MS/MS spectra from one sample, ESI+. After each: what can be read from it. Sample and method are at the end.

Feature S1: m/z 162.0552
>40%: 120.044 [C7H6NO+ loss of C2H2O]. 10-40%: 100.074, 121.049. <10%: 110.056, 111.045, 120.006, 121.027 [C7H5O2+ loss of C2H3N], 146.087.
Ion formula C9H8NO2+; adduct and structure open. May be an in-source fragment. (p = 1.00). Elutes at 1.4 min.

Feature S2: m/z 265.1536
>40%: 120.080 [C8H10N+ loss of C6H11NO3]. 10-40%: 103.053 [C8H7+ loss of C6H14N2O3], 232.980. <10%: 97.058, 108.084, 115.063, 117.049, 118.091, 121.086, 122.098, 130.060, 138.059, 148.035, 150.112, 152.070, 153.100, 163.096, 178.117, 181.112, 185.998, 192.033, 192.064, 195.079, 224.122, 228.063, 242.065, 248.124, 251.152.
Ion C14H21N2O3+, likely [M+H]+ of C14H20N2O3; structure open. (p = 0.98). Elutes at 1.6 min.

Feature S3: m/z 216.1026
>40%: 169.088. 10-40%: 170.094 [C12H12N+ loss of CH2O2], 198.092 [C13H12NO+ loss of H2O]. <10%: 96.080, 128.044, 128.062, 130.064, 133.061, 136.079, 140.096, 142.080, 143.046, 143.073, 153.062, 156.049, 156.065, 167.067, 168.080 [C12H10N+ loss of CH4O2], 170.062, 171.098, 186.082, 189.062, 196.109, 197.085, 198.030, 199.050, 199.099, 214.123.
Ion formula C13H14NO2+; adduct and structure open. (p = 0.96). Elutes at 2.3 min.

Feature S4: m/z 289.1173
>40%: 170.097 [C12H12N+ loss of C3H5NO4], 216.101 [C13H14NO2+ loss of C2H3NO2]. 10-40%: 167.071 [C9H11O3+ loss of C6H6N2O], 168.080 [C12H10N+ loss of C3H7NO4], 171.102, 180.082 [C13H10N+ loss of C2H7NO4], 182.093, 198.089 [C13H12NO+ loss of C2H5NO3], 210.089, 226.089, 272.091 [C15H14NO4+ loss of NH3]. <10%: 130.069, 131.071 [C6H11O3+ loss of C9H6N2O], 146.055, 152.040, 156.083, 160.080, 169.082, 175.120, 186.091 [C12H12NO+ loss of C3H5NO3], 199.078, 208.071, 211.090, 212.066, 227.087, 241.133, 243.109, 244.095 [C14H14NO3+ loss of CH3NO].
Ion C15H17N2O4+, likely [M+H]+ of C15H16N2O4; structure open. (p = 0.96). Elutes at 2.4 min.
Ranked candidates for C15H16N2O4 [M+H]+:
- O=C(O)CCC1NC(C(=O)O)Cc2c1[nH]c1ccccc21 (49%)
- O=C(O)CCC1(C(=O)O)NCCc2c1[nH]c1ccccc21 (9%)
- none of these (42%)

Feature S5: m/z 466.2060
>40%: 290.173 [C17H24NO3+ loss of C6H8O6]. 10-40%: 124.112 [C8H14N+], 291.175, 466.206 [C23H32NO9+ precursor]. <10%: 120.083, 137.071, 155.085, 200.076, 201.123, 241.094, 252.137, 256.098, 260.172, 292.179.
Ion C23H32NO9+, likely [M+H]+ of C23H31NO9; structure open. (p = 0.92). Elutes at 2.6 min.
Ranked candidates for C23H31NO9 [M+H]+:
- COc1cc(CCC=CC(=O)N2CCCCC2)ccc1OC1OC(C(=O)O)C(O)C(O)C1O (in silico) (19%)
- none of these (81%)

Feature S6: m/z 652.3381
>40%: 133.086, 177.111, 459.279. 10-40%: 120.080, 221.139, 460.286. <10%: 121.087, 129.096, 134.089, 136.076, 146.065, 175.089 [C7H12FN2O2+], 195.117, 199.109, 201.108, 203.094, 211.140, 215.136, 239.148, 279.141, 279.171, 283.156, 283.177 [C13H23N4O3+], 310.180, 327.205, 353.213, 415.253, 481.256.
Formula only (level 4): C37H42FN7O3, [M+H]+. Elutes at 2.8 min.

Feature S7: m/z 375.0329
>40%: 241.005, 243.002. 10-40%: 132.057 [C6H11ClN+], 170.059, 206.037. <10%: 120.079, 130.064, 131.047 [C9H7O+], 131.072, 158.060, 163.028, 171.063, 205.027, 207.039, 208.034, 210.058, 230.063 [C10H13FNO2S+ loss of C2H5Cl2NO2], 242.009, 244.006, 319.989 [C9H13Cl2FNO4S+ loss of C3H5N], 321.988, 339.996 [C12H13Cl2FNO3S+ loss of H2O + NH3], 341.996.
Formula C12H14Cl2FNO4S, ion [M+NH4]+. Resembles Florfenicol (c1cc(C(O)C(CF)NC(=O)C(Cl)Cl)ccc1S(C)(=O)=O) but not peak for peak; possibly an isomer. Elutes at 3.3 min.

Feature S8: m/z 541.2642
>40%: 185.133 [C14H17+], 269.189 [C19H25O+], 293.190 [C21H25O+], 311.201 [C21H27O2+], 347.219 [C21H31O4+ loss of C6H10O7]. 10-40%: 121.064 [C8H9O+], 141.018 [C6H5O4+], 145.102 [C11H13+], 147.115, 155.086 [C12H11+], 157.102 [C12H13+], 159.030 [C6H7O5+], 163.111 [C11H15O+], 169.102 [C13H13+], 171.117 [C13H15+], 173.099, 173.131 [C13H17+], 251.180 [C19H23+], 253.158 [C18H21O+], 267.171, 270.193, 275.181 [C21H23+], 281.189 [C20H25O+], 287.195, 312.204, 329.211 [C21H29O3+], 348.228, 428.162.
Ion C27H41O11+, likely [M+H]+ of C27H40O11; structure open. (p = 0.91). Elutes at 3.7 min.

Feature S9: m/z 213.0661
>40%: 185.071 [C11H9N2O+ loss of CO], 213.066 [C12H9N2O2+ precursor]. 10-40%: 186.058. <10%: 130.065 [C9H8N+ loss of C3HNO2], 140.050 [C10H6N+ loss of C2H3NO2], 144.045 [C9H6NO+ loss of C3H3NO], 156.067, 157.055, 157.075 [C10H9N2+ loss of C2O2], 158.061 [C10H8NO+ loss of C2HNO], 167.067, 169.090, 170.088, 187.051.
2-Amino-3H-phenoxazin-3-one, C12H8N2O2, [M+H]+, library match (level 2). SMILES o1c2cc(=O)c(N)cc-2nc2ccccc12. Elutes at 3.9 min.

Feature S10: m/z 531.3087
>40%: 335.236, 460.251 [C26H38NO4S+ loss of H9NO3], 478.261 [C26H40NO5S+ loss of 2 H2O + NH3]. 10-40%: 126.021 [C2H8NO3S+], 227.143 [C16H19O+], 253.158, 317.226, 336.239, 353.246, 461.255, 479.265, 496.271 [C26H42NO6S+ loss of H2O + NH3]. <10%: 199.147 [C15H19+], 208.064 [C7H14NO4S+], 209.132, 211.147 [C16H19+], 225.162 [C17H21+], 228.146, 231.101, 235.150, 248.127 [C14H18NO3+], 293.190, 318.230, 352.156, 354.250, 371.256, 378.172, 497.275.
Ion C26H47N2O7S+, likely [M+NH4]+ of C26H43NO7S; structure open. (p = 0.92). Elutes at 4.0 min.
Ranked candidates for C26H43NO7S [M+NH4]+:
- 7-oxo-taurodeoxycholate, CC(CCC(=O)NCCS(=O)(=O)O)C1CCC2C3C(=O)CC4CC(O)CCC4(C)C3CC(O)C12C (48%)
- none of these (52%)

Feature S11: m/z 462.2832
>40%: 333.220 [C24H29O+ loss of C2H11NO5], 351.230 [C24H31O2+ loss of C2H9NO4]. 10-40%: 158.080 [C7H12NO3+], 159.117 [C12H15+], 169.102 [C13H13+], 175.113 [C12H15O+], 185.129, 197.131 [C15H17+], 199.145, 209.135, 211.147 [C16H19+], 213.126 [C15H17O+], 223.143, 225.119, 227.143 [C16H19O+], 229.158 [C16H21O+], 239.143 [C17H19O+], 249.164 [C19H21+], 291.172, 305.226 [C23H29+ loss of C3H11NO6], 315.209 [C24H27+ loss of C2H13NO6], 323.235 [C23H31O+ loss of C3H9NO5], 334.219, 335.234 [C24H31O+ loss of C2H9NO5], 352.233, 369.239 [C24H33O3+ loss of C2H7NO3], 426.260 [C26H36NO4+ loss of 2 H2O], 444.270 [C26H38NO5+ loss of H2O].
Ion formula C26H40NO6+; adduct and structure open. Likely class: Steroids and steroid derivatives. (p = 0.98). Elutes at 4.1 min.

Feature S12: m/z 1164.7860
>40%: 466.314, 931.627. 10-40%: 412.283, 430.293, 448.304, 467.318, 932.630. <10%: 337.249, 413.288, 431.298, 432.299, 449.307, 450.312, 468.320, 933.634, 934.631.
No annotation. Elutes at 4.6 min.

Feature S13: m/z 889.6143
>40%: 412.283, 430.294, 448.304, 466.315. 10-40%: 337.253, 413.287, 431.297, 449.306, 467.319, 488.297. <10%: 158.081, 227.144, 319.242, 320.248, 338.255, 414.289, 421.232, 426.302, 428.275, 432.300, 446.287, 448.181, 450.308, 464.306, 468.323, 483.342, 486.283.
No confident match or formula. Elutes at 4.7 min.

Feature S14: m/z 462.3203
>40%: 199.148 [C15H19+], 209.132 [C16H17+], 213.163 [C16H21+], 227.143 [C16H19O+], 319.240 [C24H31+ loss of C3H13NO5], 335.235, 337.250 [C24H33O+ loss of C3H11NO4], 412.283 [C26H38NO3+ loss of CH6O2]. 10-40%: 157.102 [C12H13+], 158.080 [C7H12NO3+], 159.117 [C12H15+], 171.118 [C13H15+], 183.118 [C14H15+], 185.133 [C14H17+], 211.147 [C16H19+], 223.146 [C17H19+], 225.163 [C17H21+], 227.179 [C17H23+], 229.156 [C16H21O+], 235.147, 241.159 [C17H21O+], 253.157, 293.227, 317.224, 336.241, 353.246, 410.266, 426.298 [C27H40NO3+ loss of 2 H2O].
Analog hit: glycocholic acid | CC(CCC(=O)NCC(=O)O)C1CCC2C3C(O)CC4CC(O)CCC4(C)C3CC(O)C12C | [M+H-H2O]+ | delta +14.0157 | +CH2. (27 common, 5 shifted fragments) Ion formula C27H44NO5+. The link is tentative. Elutes at 4.8 min.

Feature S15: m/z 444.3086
>40%: 199.149 [C15H19+], 209.132 [C16H17+], 213.162 [C16H21+], 227.143 [C16H19O+], 319.239 [C24H31+ loss of C3H11NO4], 337.250 [C24H33O+ loss of C3H9NO3]. 10-40%: 105.066, 157.103, 159.119, 169.099 [C13H13+], 172.096 [C8H14NO3+], 183.114, 185.133 [C14H17+], 201.164 [C15H21+], 211.151, 223.151, 225.162 [C17H21+], 228.147, 229.159 [C16H21O+], 235.148 [C18H19+], 241.158 [C17H21O+], 243.172 [C17H23O+], 293.224 [C22H29+ loss of C5H13NO4], 317.228 [C24H29+ loss of C3H13NO4], 320.243, 335.232, 338.255, 426.295 [C27H40NO3+ loss of H2O].
Ion formula C27H42NO4+; adduct and structure open. (p = 1.00). Elutes at 4.8 min.

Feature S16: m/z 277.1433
>40%: 165.091 [C10H13O2+ loss of C6H8O2], 175.078, 189.091 [C12H13O2+ loss of C4H8O2], 202.099, 203.105 [C13H15O2+ loss of C3H6O2], 215.106 [C14H15O2+ loss of C2H6O2], 216.114, 217.120 [C14H17O2+ loss of C2H4O2], 226.100, 231.140 [C15H19O2+ loss of CH2O2], 241.125. 10-40%: 139.076 [C8H11O2+ loss of C8H10O2], 151.074 [C9H11O2+ loss of C7H10O2], 157.103, 175.111 [C12H15O+ loss of C4H6O3], 176.085, 177.089 [C11H13O2+ loss of C5H8O2], 185.135, 187.113 [C13H15O+ loss of C3H6O3], 188.087, 189.127 [C13H17O+ loss of C3H4O3], 190.097, 195.117 [C15H15+ loss of CH6O4], 203.143 [C14H19O+ loss of C2H2O3], 204.112, 213.126 [C15H17O+ loss of CH2O2 + H2O], 244.105, 259.133 [C16H19O3+ loss of H2O].
Ion formula C16H21O4+; adduct and structure open. (p = 1.00). Elutes at 5.0 min.
Ranked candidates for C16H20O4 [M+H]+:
- CC(=CCC1=C(C)C(=O)C(C)=C(C)C1=O)CCC(=O)O (15%)
- CC1=C(C)C(=O)C(CCC2(C)CCC(=O)O2)=C(C)C1=O (9%)
- C=CCC1=C(C)C(=O)C(C(C)(C)CC(=O)O)=C(C)C1=O (4%)
- none of these (72%)

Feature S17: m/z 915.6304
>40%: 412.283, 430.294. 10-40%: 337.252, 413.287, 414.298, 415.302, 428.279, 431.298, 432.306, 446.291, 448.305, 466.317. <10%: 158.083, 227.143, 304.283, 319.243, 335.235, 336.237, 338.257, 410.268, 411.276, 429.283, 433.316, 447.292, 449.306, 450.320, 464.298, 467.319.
Unknown. Elutes at 5.0 min.

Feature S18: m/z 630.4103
>40%: 166.086 [C9H12NO2+], 337.251, 394.273. 10-40%: 120.082 [C8H10N+], 223.107 [C11H15N2O3+], 293.226 [C22H29+], 295.239, 319.242 [C24H31+], 338.254, 366.278 [C25H36NO+], 395.275, 412.282, 413.286, 559.351 [C35H47N2O4+ loss of H9NO3]. <10%: 114.054 [C5H8NO2+], 167.091, 177.103 [C10H13N2O+], 209.132 [C16H17+], 213.164 [C16H21+], 224.114 [C8H18NO6+], 227.140, 255.174 [C18H23O+], 311.238 [C22H31O+], 320.245, 355.264 [C24H35O2+], 396.277, 560.357, 577.364 [C35H49N2O5+ loss of 2 H2O + NH3].
Ion C35H56N3O7+, likely [M+NH4]+ of C35H52N2O7; structure open. (p = 0.90). Elutes at 5.1 min.
Ranked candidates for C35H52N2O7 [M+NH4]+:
- CC(CCC(=O)NCC(=O)NC(Cc1ccccc1)C(=O)O)C1CCC2C3C(O)CC4CC(O)CCC4(C)C3CC(O)C12C (in silico) (19%)
- none of these (81%)

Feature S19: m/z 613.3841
>40%: 120.082 [C8H10N+], 166.087 [C9H12NO2+], 223.108 [C11H15N2O3+], 337.252 [C24H33O+], 394.273 [C26H36NO2+]. 10-40%: 114.053, 177.104, 213.164 [C16H21+], 227.143 [C16H19O+], 293.228 [C22H29+], 295.203, 295.241 [C22H31+], 311.236 [C22H31O+], 319.240, 320.247, 338.252 [C16H36NO6+], 355.260, 366.277 [C25H36NO+], 383.329, 395.274, 412.285 [C26H38NO3+], 559.358 [C33H51O7+ loss of C2H2N2]. <10%: 167.086 [C13H11+], 209.129 [C11H17N2O2+], 225.163 [C17H21+], 365.307, 399.325, 413.279 [C25H37N2O3+].
Ion C35H53N2O7+, likely [M+H]+ of C35H52N2O7; structure open. Likely class: Steroids and steroid derivatives. (p = 0.95). Elutes at 5.1 min.
Ranked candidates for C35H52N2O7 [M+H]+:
- CC(CCC(=O)NCC(=O)NC(Cc1ccccc1)C(=O)O)C1CCC2C3C(O)CC4CC(O)CCC4(C)C3CC(O)C12C (in silico) (21%)
- none of these (79%)

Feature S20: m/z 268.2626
>40%: 238.252 [C16H32N+ loss of CH2O], 250.253 [C17H32N+ loss of H2O], 268.263 [C17H34NO+ precursor]. 10-40%: 251.258. <10%: 95.086 [C7H11+ loss of C10H23NO], 96.085, 107.082, 109.104, 110.103, 121.101 [C9H13+ loss of C8H21NO], 123.118, 124.115, 135.119, 139.111, 149.137, 177.106, 184.075, 189.003, 191.181, 196.205 [C13H26N+ loss of C4H8O], 198.226, 212.236, 222.210, 238.176, 239.255, 240.261, 248.238, 252.244.
Ion formula C17H34NO+; adduct and structure open. (p = 0.99). Elutes at 5.2 min.

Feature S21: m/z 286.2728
>40%: 238.252 [C16H32N+ loss of CH4O2], 250.251 [C17H32N+ loss of 2 H2O], 268.263 [C17H34NO+ loss of H2O]. 10-40%: 239.256, 269.264. <10%: 95.075, 95.086 [C7H11+ loss of C10H25NO2], 96.081 [C6H10N+ loss of C11H26O2], 97.068, 97.103, 107.084, 109.101, 110.093, 121.103, 135.111, 184.070, 198.220, 222.218, 239.213, 240.233, 240.267, 248.207, 248.235, 249.240, 251.158, 251.257, 252.256, 270.266.
Ion formula C17H36NO2+; adduct and structure open. (p = 1.00). Elutes at 5.2 min.

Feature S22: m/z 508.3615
>40%: 184.074 [C12H10NO+], 337.250, 454.329 [C29H44NO3+ loss of 3 H2O]. 10-40%: 104.106 [C5H14NO+], 133.100 [C10H13+], 157.101 [C12H13+], 158.085, 159.117 [C12H15+], 171.118 [C13H15+], 185.131 [C14H17+], 187.142, 199.147 [C15H19+], 200.130, 209.134 [C16H17+], 211.145, 213.165 [C16H21+], 227.141 [C16H19O+], 227.177 [C17H23+], 229.159 [C16H21O+], 241.195 [C18H25+], 243.173 [C17H23O+], 319.244, 320.242 [C16H34NO5+ loss of C13H16O], 338.258, 412.287 [C26H38NO3+ loss of C3H12O3], 455.334. <10%: 119.089, 197.134 [C15H17+].
C29H50NO6+ fits the precursor and fragments; [M+H]+ of C29H49NO6. Structure not assigned. Elutes at 5.3 min.

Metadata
Source given for the study: animalia
Instrument: maXis
Preparation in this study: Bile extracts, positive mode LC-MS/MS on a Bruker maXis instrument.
Material: bile
Method: positive mode LC-MS/MS, maXis
Title: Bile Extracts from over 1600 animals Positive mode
